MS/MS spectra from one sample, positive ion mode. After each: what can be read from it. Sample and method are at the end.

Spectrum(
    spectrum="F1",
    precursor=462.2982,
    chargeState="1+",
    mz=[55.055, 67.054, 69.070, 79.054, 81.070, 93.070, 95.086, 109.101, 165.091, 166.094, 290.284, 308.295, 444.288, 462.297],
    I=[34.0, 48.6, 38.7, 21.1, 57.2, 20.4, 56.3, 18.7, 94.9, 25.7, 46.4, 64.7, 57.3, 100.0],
    ann=["C4H7+", "C5H7+", "C5H9+", "C6H7+", "C6H9+", "C7H9+", "C7H11+", "C8H13+", "C10H13O2+", "", "C20H36N+", "C20H38NO+", "C23H43NO5P+ (loss of H2O)", "C23H45NO6P+ (precursor)"]
)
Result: Best formula C23H44NO6P as [M+H]+; not identified further. Eluted at 7.6 min.

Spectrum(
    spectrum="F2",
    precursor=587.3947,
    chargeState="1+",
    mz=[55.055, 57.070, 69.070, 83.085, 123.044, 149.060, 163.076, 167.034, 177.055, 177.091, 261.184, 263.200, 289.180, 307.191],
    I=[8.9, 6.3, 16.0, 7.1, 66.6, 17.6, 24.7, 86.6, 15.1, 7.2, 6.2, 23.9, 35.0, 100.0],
    ann=["C4H7+", "C4H9+", "C5H9+", "C6H11+", "C7H7O2+", "C9H9O2+", "C10H11O2+", "C8H7O4+", "C10H9O3+", "C11H13O2+", "", "C17H27O2+", "C18H25O3+", "C18H27O4+"]
)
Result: The ion is C35H55O7+. Eluted at 8.1 min.

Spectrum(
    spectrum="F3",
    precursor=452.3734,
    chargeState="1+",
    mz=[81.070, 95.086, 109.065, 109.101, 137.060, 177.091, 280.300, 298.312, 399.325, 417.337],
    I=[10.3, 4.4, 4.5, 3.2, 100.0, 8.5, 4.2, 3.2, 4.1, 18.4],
    ann=["C6H9+", "C7H11+", "C7H9O+", "", "C8H9O2+", "C11H13O2+", "C19H38N+", "", "C27H43O2+ (loss of 2 H2O + NH3)", "C27H45O3+ (loss of H2O + NH3)"]
)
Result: Ion formula probably C27H50NO4+. Eluted at 8.2 min.

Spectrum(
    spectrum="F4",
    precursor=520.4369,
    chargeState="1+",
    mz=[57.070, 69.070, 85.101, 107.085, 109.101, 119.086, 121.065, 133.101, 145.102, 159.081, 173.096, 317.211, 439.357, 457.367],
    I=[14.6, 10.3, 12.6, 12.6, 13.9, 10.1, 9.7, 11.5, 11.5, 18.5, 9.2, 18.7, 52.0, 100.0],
    ann=["C4H9+", "C5H9+", "C6H13+", "C8H11+", "C8H13+", "C9H11+", "C8H9O+", "C10H13+", "C11H13+", "C11H11O+", "C12H13O+", "", "C30H47O2+ (loss of C2H11NO2)", "C30H49O3+ (loss of C2H9NO)"]
)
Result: Likely formula C32H54O4 ([M+NH4]+, ion C32H58NO4+). Eluted at 8.6 min.
Structure candidates for C32H54O4 [M+NH4]+, most likely first: diethyl 3,5-didecylbenzene-1,2-dicarboxylate, CCCCCCCCCCc1cc(CCCCCCCCCC)c(C(=O)OCC)c(C(=O)OCC)c1 0.15; something else 0.85

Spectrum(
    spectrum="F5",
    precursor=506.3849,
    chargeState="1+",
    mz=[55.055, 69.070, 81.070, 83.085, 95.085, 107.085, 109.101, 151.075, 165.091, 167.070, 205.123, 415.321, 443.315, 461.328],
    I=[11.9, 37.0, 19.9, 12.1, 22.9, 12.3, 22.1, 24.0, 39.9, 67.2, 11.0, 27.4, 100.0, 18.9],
    ann=["C4H7+", "C5H9+", "C6H9+", "C6H11+", "C7H11+", "C8H11+", "C8H13+", "C9H11O2+", "C10H13O2+", "C9H11O3+", "C13H17O2+", "C27H43O3+ (loss of C3H9NO2)", "C28H43O4+ (loss of C2H9NO)", ""]
)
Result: The ion is C30H52NO5+. Eluted at 8.7 min.

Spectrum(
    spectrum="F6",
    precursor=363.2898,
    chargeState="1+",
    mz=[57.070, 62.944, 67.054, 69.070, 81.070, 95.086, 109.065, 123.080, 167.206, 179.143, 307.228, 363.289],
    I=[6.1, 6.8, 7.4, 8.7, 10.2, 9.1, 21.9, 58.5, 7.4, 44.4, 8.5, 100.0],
    ann=["C4H9+", "", "C5H7+", "C5H9+", "C6H9+", "C7H11+", "C7H9O+", "C8H11O+", "", "C12H19O+", "", "C23H39O3+ (precursor)"]
)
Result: The ion is C23H39O3+. Eluted at 8.8 min.

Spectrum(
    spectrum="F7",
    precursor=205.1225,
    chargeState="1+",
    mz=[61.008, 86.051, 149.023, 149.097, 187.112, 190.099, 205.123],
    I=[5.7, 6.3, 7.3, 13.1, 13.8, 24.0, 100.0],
    ann=["", "", "", "C10H13O+ (loss of C3H4O)", "C13H15O+ (loss of H2O)", "C12H14O2+•", "C13H17O2+ (precursor)"]
)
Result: The ion is C13H17O2+. Eluted at 8.9 min.
Structure candidates for C13H16O2 [M+H]+, most likely first: 5,5,7,7-tetramethyl-3H-indene-4,6-dione, CC1(C)C(=O)C2=C(C=CC2)C(C)(C)C1=O 0.17; 1-(4-methyl-2-propanoylphenyl)propan-1-one, CCC(=O)c1ccc(C)cc1C(=O)CC 0.05; 2,2,3,5,6-pentamethyl-1-benzofuran-4-one, CC1=C(C)C(=O)C2=C(C)C(C)(C)OC2=C1 0.05; something else 0.73

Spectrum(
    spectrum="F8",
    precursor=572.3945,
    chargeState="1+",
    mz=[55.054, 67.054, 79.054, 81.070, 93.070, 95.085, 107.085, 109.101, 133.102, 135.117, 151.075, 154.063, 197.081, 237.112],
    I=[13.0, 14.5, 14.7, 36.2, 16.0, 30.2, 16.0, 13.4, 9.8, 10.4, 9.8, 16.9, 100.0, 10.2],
    ann=["C4H7+", "C5H7+", "C6H7+", "C6H9+", "C7H9+", "C7H11+", "C8H11+", "C8H13+", "C10H13+", "C10H15+", "C9H11O2+", "C8H10O3+•", "C10H13O4+", "C13H17O4+"]
)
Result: Ion formula probably C34H54NO6+. Eluted at 9.2 min.

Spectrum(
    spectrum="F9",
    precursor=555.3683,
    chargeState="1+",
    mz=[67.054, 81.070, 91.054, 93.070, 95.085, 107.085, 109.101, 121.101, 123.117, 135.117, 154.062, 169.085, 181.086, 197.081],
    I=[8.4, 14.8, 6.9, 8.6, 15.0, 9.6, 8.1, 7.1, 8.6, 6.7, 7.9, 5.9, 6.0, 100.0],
    ann=["C5H7+", "C6H9+", "C7H7+", "C7H9+", "C7H11+", "C8H11+", "C8H13+", "C9H13+", "C9H15+", "C10H15+", "", "C9H13O3+", "C10H13O3+", "C10H13O4+"]
)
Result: The ion is C34H51O6+. Eluted at 9.2 min.

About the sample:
Organism or sample type: Mus musculus
MS platform: Q Exactive
Dataset: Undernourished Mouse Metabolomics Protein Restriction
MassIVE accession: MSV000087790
